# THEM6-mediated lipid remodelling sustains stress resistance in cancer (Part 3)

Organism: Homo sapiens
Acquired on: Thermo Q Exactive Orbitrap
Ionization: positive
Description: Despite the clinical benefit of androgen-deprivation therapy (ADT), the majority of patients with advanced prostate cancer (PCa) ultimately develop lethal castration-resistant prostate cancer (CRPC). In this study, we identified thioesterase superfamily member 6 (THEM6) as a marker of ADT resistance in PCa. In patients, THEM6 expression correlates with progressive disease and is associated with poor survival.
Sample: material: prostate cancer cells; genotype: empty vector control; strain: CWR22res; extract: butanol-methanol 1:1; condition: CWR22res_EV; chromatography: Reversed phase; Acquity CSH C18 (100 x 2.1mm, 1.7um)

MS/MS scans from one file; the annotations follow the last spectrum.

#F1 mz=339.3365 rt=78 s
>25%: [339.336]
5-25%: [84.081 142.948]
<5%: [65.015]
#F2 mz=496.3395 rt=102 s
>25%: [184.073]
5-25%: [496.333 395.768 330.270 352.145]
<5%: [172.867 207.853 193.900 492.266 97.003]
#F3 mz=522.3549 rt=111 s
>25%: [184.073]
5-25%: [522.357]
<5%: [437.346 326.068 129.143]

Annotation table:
F1 (339.3365): Composition C21H43N2O+; not identified further.
F2 (496.3395): Composition C24H51NO7P+; not identified further.
F3 (522.3549): Composition C26H53NO7P+; not identified further.
